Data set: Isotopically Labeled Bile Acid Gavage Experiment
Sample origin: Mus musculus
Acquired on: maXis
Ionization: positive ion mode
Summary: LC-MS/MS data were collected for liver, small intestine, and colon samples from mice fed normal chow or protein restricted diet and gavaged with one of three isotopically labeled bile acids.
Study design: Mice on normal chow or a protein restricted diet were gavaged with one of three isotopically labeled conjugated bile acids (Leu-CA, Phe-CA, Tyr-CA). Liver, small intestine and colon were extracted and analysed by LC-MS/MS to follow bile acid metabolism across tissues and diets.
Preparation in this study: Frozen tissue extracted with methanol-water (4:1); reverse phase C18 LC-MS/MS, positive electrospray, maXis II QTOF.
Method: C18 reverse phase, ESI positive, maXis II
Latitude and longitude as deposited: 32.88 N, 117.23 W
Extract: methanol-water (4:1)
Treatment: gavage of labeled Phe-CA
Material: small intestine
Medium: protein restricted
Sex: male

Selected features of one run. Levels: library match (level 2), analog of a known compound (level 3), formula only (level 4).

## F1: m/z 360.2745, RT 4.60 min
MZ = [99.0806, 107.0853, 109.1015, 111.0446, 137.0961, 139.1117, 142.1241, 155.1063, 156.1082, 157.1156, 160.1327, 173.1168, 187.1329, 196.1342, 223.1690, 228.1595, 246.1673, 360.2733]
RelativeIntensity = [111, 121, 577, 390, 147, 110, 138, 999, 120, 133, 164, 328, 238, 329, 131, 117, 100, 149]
annotation = ["C6H11O+", "C8H11+", "C8H13+", "C6H7O2+", "C9H13O+", "C9H15O+", "", "C9H15O2+", "", "", "C8H18NO2+", "C9H17O3+", "C10H19O3+", "", "", "C12H22NO3+", "", "precursor"]
Result: The ion is C19H38NO5+.

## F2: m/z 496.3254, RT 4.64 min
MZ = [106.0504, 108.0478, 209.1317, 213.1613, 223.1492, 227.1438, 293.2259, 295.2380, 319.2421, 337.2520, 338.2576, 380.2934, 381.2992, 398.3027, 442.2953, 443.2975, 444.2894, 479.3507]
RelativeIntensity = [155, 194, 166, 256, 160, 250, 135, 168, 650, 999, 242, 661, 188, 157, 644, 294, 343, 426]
annotation = ["C3H8NO3+", "", "C16H17+", "", "", "", "", "", "C24H31+", "C24H33O+", "", "C26H38NO+", "", "C26H40NO2+ (CH6O5 lost)", "C27H40NO4+ (3 H2O lost)", "", "", ""]
Result: Ser-CA, CC(CCC(=O)NC(CO)C(=O)O)C1CCC2C3C(O)CC4CC(O)CCC4(C)C3CC(O)C12C or a close isomer (C27H45NO7, [M+H]+).
Ranked candidates for C27H45NO7 [M+H]+: Ser-CA, CC(CCC(=O)NC(CO)C(=O)O)C1CCC2C3C(O)CC4CC(O)CCC4(C)C3CC(O)C12C 35%; something else 65%

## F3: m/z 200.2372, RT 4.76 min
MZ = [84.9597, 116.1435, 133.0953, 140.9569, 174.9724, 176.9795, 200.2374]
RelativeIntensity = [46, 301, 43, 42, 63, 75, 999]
annotation = ["", "C7H18N+ (C6H12 lost)", "", "", "", "", "precursor"]
Result: The ion is C13H30N+.

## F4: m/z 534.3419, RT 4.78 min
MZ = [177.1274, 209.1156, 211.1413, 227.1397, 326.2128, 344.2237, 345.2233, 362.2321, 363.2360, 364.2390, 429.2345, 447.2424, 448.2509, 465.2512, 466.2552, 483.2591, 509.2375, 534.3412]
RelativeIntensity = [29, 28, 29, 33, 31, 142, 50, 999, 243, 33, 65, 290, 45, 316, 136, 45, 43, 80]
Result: No confident match or formula.

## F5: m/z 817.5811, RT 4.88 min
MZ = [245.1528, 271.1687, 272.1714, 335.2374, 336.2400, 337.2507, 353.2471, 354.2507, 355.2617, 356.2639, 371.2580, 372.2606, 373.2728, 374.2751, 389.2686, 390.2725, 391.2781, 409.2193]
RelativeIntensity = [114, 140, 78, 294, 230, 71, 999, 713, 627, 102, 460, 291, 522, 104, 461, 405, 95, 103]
annotation = ["C16H21O2+", "C18H23O2+", "", "", "", "C24H33O+", "C24H33O2+", "", "C24H35O2+", "", "C24H35O3+", "", "C24H37O3+", "", "C24H37O4+", "", "", "C22H33O7+"]
Result: The ion is C48H81O10+.
Ranked candidates for C24H40O5 [2M+H]+: Muricholic acid, CC(CCC(=O)O)C1CCC2C3C(O)C(O)C4CC(O)CCC4(C)C3CCC12C 30%; CC(CCC(=O)O)C1CCC2C3C(O)CC4CC(O)CCC4(C)C3C(O)CC12C 7%; something else 63%

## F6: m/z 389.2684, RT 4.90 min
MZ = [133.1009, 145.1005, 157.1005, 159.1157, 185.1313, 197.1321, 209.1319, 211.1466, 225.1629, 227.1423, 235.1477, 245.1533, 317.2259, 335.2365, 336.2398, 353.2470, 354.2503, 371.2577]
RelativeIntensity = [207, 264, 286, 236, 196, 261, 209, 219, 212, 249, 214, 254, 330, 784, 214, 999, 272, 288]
annotation = ["C10H13+", "C11H13+", "C12H13+", "C12H15+", "C14H17+", "C15H17+", "C16H17+", "C16H19+", "C17H21+", "C16H19O+", "", "C16H21O2+", "C24H29+ (H8O4 lost)", "C24H31O+ (3 H2O lost)", "", "C24H33O2+ (2 H2O lost)", "", "C24H35O3+ (H2O lost)"]
Result: The ion is C24H37O4+.

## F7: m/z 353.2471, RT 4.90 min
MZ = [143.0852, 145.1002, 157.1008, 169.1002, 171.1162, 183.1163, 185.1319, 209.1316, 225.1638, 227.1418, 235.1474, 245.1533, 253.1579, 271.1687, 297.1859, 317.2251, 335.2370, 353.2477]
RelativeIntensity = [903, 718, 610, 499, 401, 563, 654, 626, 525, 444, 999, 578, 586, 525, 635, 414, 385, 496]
annotation = ["C11H11+", "C11H13+", "C12H13+", "C13H13+", "C13H15+", "C14H15+", "C14H17+", "C16H17+", "C17H21+", "C16H19O+", "C18H19+", "C16H21O2+", "C18H21O+", "C18H23O2+ (C6H10 lost)", "", "C24H29+ (2 H2O lost)", "C24H31O+ (H2O lost)", "precursor"]
Result: The ion is C24H33O2+. Class: Steroids and steroid derivatives. May be an in-source fragment.

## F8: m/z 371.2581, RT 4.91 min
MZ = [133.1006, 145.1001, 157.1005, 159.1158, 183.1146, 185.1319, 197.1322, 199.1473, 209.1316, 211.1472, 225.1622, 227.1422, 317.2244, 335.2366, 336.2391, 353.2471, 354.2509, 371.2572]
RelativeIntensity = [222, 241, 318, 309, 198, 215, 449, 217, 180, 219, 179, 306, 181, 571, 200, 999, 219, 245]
annotation = ["C10H13+", "C11H13+", "C12H13+", "C12H15+", "", "C14H17+", "C15H17+", "C15H19+", "C16H17+", "C16H19+", "C17H21+", "C16H19O+", "C24H29+ (3 H2O lost)", "C24H31O+ (2 H2O lost)", "", "C24H33O2+ (H2O lost)", "", "precursor"]
Result: The ion is C24H35O3+. May be an in-source fragment.

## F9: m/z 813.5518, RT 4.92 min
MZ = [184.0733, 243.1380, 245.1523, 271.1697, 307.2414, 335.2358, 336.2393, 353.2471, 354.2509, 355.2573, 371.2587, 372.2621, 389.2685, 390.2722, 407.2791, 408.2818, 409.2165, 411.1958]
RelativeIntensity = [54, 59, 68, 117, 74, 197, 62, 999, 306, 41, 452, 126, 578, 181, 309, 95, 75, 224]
annotation = ["", "C16H19O2+", "C16H21O2+", "", "C23H31+", "C24H31O+", "", "C24H33O2+", "", "", "", "", "C24H37O4+", "", "C24H39O5+", "", "C29H29O2+", "C28H27O3+"]
Result: The ion is C48H77O10+.

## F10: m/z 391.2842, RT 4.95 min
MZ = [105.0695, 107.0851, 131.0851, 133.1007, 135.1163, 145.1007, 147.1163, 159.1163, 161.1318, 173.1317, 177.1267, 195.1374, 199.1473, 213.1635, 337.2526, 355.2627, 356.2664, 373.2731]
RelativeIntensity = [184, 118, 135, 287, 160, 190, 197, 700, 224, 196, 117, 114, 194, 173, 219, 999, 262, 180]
annotation = ["C8H9+", "C8H11+", "C10H11+", "C10H13+", "C10H15+", "C11H13+", "C11H15+", "C12H15+", "C12H17+", "C13H17+", "C12H17O+", "C12H19O2+", "C15H19+", "C16H21+", "C24H33O+ (3 H2O lost)", "C24H35O2+ (2 H2O lost)", "", "C24H37O3+ (H2O lost)"]
Result: The ion is C24H39O4+.

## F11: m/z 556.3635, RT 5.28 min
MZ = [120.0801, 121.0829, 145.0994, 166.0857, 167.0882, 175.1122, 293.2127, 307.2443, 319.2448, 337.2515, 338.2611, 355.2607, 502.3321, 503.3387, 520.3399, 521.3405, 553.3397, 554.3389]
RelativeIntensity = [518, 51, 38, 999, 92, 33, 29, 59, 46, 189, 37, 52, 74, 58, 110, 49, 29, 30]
annotation = ["C8H10N+", "", "", "C9H12NO2+", "", "", "", "", "", "C24H33O+", "", "C24H35O2+", "C33H44NO3+ (3 H2O lost)", "", "C33H46NO4+ (2 H2O lost)", "", "", ""]
Result: Phe-CA, CC(CCC(=O)NC(Cc1ccccc1)C(=O)O)C1CCC2C3C(O)CC4CC(O)CCC4(C)C3CC(O)C12C or a close isomer (C33H49NO6, [M+H]+).

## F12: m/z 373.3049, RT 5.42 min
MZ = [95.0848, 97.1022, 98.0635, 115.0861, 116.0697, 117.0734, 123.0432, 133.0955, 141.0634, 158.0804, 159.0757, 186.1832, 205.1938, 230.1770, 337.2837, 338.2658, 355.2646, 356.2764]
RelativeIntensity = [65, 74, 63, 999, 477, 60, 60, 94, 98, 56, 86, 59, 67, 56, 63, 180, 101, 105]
annotation = ["C7H11+", "", "", "C5H11N2O+", "C5H10NO2+", "", "C7H7O2+", "", "", "C7H12NO3+", "C6H11N2O3+", "", "C15H25+", "", "C20H37N2O2+ (2 H2O lost)", "", "", ""]
Result: C20H41N2O4+; most likely C20H40N2O4 as [M+H]+. No structure assigned. Class: Carboxylic acids and derivatives.
Ranked candidates for C20H40N2O4 [M+H]+: CCCCCCCCCCCCC(O)CC(=O)NC(CCCN)C(=O)O (in silico) 18%; something else 82%

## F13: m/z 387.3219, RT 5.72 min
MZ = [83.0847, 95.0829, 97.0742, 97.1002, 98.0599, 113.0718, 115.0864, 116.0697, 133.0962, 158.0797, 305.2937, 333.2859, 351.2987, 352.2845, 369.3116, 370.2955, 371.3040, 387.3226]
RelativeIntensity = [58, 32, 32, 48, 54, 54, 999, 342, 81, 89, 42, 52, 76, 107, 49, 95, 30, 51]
annotation = ["C6H11+", "", "", "C7H13+", "C5H8NO+", "", "C5H11N2O+", "C5H10NO2+", "C5H13N2O2+", "C7H12NO3+", "C20H37N2+ (CH6O4 lost)", "", "C21H39N2O2+ (2 H2O lost)", "C21H38NO3+ (H2O + NH3 lost)", "C21H41N2O3+ (H2O lost)", "C21H40NO4+ (NH3 lost)", "", "precursor"]
Result: The ion is C21H43N2O4+. Class: Carboxylic acids and derivatives.

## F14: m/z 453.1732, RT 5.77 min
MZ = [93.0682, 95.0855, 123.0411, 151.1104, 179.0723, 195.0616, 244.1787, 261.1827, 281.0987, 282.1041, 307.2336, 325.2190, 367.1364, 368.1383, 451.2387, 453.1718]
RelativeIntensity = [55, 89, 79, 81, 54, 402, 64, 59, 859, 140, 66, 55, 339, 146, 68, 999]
annotation = ["", "C7H11+", "C5H8NaO2+", "C10H15O+", "", "C8H12NaO4+", "", "C15H26NaO2+", "C12H18NaO6+", "", "", "", "", "", "", "precursor"]
Result: C20H30NaO10+; most likely C20H30O10 as [M+Na]+. No structure assigned.
Ranked candidates for C20H30O10 [M+Na]+: CC1CC(=O)OC(C)CC(=O)OC(C)CC(=O)OC(C)CC(=O)OC(C)CC(=O)O1 51%; CCC1OC(=O)C(CC)OC(=O)C(CC)OC(=O)C(CC)OC(=O)C(CC)OC1=O 4%; something else 45%

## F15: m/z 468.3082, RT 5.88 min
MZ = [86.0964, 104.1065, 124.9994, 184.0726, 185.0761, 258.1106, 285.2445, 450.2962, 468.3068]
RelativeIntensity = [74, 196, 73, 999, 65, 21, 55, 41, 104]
annotation = ["C5H12N+", "C5H14NO+", "C2H6O4P+", "C5H15NO4P+", "", "", "", "C22H45NO6P+ (H2O lost)", "precursor"]
Result: Fragments are those of a lysophosphatidylcholine. Mass fits LPC 14:0, C22H46NO7P, as [M+H]+.

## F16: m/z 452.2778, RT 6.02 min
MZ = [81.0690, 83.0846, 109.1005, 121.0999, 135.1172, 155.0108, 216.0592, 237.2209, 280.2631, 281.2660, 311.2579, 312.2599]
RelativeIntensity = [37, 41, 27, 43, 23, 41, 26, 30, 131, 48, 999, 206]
annotation = ["", "C6H11+", "", "C9H13+", "", "C3H8O5P+", "", "", "C18H34NO+", "", "C19H35O3+", ""]
Result: lysophosphatidylethanolamine; LPE 16:1; C21H42NO7P; [M+H]+.

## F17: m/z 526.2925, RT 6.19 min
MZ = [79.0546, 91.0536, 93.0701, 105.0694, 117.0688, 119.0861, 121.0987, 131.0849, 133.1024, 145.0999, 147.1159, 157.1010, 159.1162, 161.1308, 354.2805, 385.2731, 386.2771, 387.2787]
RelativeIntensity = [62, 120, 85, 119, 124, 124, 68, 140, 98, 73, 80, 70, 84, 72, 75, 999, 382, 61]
annotation = ["C6H7+", "C7H7+", "C7H9+", "C8H9+", "C9H9+", "C9H11+", "", "C10H11+", "", "C11H13+", "C11H15+", "C12H13+", "C12H15+", "", "", "C25H37O3+", "", ""]
Result: [M+H]+ of LPE 22:6, C27H44NO7P (rule-based lipid annotation).

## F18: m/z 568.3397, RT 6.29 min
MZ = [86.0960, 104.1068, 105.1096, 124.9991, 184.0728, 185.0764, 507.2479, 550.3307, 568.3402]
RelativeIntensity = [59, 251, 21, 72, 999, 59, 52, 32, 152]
annotation = ["C5H12N+", "C5H14NO+", "", "C2H6O4P+", "C5H15NO4P+", "", "", "", "precursor"]
Result: LPC 22:6, C30H50NO7P, [M+H]+; lysophosphatidylcholine by its class-specific fragments.

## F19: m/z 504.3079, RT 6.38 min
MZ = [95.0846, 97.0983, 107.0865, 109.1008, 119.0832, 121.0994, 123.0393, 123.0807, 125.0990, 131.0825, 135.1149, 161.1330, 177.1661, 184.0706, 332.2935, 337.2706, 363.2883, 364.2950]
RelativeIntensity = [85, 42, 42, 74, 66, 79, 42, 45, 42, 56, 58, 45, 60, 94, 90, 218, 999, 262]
annotation = ["C7H11+", "", "", "C8H13+", "", "", "", "C8H11O+", "", "", "", "", "", "", "C22H38NO+", "", "C23H39O3+", "C19H43NO3P+"]
Result: Formula only (level 4): ion C25H47NO7P+; adduct uncertain.

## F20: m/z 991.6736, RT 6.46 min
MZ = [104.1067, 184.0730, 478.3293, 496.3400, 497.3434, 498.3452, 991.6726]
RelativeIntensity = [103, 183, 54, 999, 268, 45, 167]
annotation = ["C5H14NO+", "C5H15NO4P+", "", "", "", "", "precursor"]
Result: The ion is C48H101N2O14P2+.

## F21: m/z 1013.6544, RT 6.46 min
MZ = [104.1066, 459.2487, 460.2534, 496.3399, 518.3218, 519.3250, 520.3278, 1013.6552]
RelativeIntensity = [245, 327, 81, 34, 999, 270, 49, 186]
annotation = ["C5H14NO+", "", "", "", "", "", "", "precursor"]
Result: The ion is C48H100N2NaO14P2+. Class: Glycerophospholipids.

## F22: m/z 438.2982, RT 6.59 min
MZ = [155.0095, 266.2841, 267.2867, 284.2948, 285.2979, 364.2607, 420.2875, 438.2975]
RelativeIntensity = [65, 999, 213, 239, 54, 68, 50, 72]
annotation = ["C3H8O5P+", "C18H36N+", "", "C18H38NO+", "", "C18H39NO4P+ (C3H6O2 lost)", "C21H43NO5P+ (H2O lost)", "precursor"]
Result: C21H44NO6P, seen as [M+H]+: LPE O-16:1. Double-bond position and branching are not determined.

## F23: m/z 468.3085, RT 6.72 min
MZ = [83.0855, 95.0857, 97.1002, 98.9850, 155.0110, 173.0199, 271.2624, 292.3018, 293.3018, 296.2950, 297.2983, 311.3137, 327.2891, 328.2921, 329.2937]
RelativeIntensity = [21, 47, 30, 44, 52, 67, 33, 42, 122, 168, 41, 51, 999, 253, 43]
annotation = ["", "C7H11+", "", "", "", "C3H10O6P+", "", "", "", "C19H38NO+", "", "", "C20H39O3+", "", ""]
Result: lysophosphatidylethanolamine; LPE 17:0; C22H46NO7P; [M+H]+.

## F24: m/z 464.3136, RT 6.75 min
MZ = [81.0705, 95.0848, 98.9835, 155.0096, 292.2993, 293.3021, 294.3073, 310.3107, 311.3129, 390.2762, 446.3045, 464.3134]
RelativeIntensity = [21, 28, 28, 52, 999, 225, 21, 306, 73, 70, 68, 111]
annotation = ["", "", "", "C3H8O5P+", "C20H38N+", "", "", "C20H40NO+", "", "C20H41NO4P+ (C3H6O2 lost)", "", "precursor"]
Result: C23H47NO6P+; most likely C23H46NO6P as [M+H]+. No structure assigned.
Ranked candidates for C23H46NO6P [M+H]+: CCCCCC=CCC=CCCCCCCCCNCCOP(=O)(O)OCC(O)CO (in silico) 14%; something else 86%

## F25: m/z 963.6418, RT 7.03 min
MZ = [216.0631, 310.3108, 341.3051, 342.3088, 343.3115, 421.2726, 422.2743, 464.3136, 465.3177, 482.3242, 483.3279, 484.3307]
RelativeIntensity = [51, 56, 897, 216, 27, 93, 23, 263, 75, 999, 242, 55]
annotation = ["C5H15NO6P+", "C20H40NO+", "C21H41O3+", "", "", "", "", "", "", "", "", ""]
Result: The ion is C46H97N2O14P2+. Class: Glycerophospholipids.

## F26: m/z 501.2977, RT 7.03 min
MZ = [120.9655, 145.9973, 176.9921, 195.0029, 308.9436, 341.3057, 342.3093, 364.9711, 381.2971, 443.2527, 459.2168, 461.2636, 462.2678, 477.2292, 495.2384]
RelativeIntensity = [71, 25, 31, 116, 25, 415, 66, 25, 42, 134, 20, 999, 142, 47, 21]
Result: Unassigned.

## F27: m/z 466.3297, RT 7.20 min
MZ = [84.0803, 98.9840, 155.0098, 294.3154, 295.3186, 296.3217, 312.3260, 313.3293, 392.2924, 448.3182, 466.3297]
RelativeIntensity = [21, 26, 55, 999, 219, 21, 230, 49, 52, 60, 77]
annotation = ["", "", "C3H8O5P+", "C20H40N+", "", "", "C20H42NO+", "", "C20H43NO4P+ (C3H6O2 lost)", "C23H47NO5P+ (H2O lost)", "precursor"]
Result: C23H49NO6P+; most likely C23H48NO6P as [M+H]+. No structure assigned.
Ranked candidates for C23H48NO6P [M+H]+: CCCCCCCCC=CCCCCCCCCNCCOP(=O)(O)OCC(O)CO (in silico) 9%; something else 91%

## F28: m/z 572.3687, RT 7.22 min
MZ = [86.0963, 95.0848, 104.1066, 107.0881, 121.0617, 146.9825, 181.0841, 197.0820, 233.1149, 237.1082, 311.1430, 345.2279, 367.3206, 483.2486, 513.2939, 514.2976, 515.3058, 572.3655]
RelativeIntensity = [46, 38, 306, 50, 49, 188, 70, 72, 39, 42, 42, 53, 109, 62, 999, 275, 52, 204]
annotation = ["C5H12N+", "", "C5H14NO+", "", "C6H10NaO+", "", "", "", "", "C11H18NaO4+", "", "", "C23H43O3+", "", "C25H47NaO7P+ (C3H9N lost)", "", "", "precursor"]
Result: C28H56NNaO7P+; most likely C28H56NO7P as [M+Na]+. No structure assigned. Class: Glycerophospholipids.

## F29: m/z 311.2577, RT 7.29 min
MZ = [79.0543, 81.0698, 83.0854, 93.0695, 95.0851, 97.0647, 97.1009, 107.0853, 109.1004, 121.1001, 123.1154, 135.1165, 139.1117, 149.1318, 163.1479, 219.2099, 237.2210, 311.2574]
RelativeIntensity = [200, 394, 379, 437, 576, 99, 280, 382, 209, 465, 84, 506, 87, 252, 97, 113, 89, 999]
annotation = ["C6H7+", "C6H9+", "C6H11+", "C7H9+", "C7H11+", "C6H9O+", "C7H13+", "C8H11+", "C8H13+", "C9H13+", "", "C10H15+", "C9H15O+", "C11H17+", "C12H19+", "C16H27+ (C3H8O3 lost)", "C16H29O+ (C3H6O2 lost)", "precursor"]
Result: The ion is C19H35O3+.
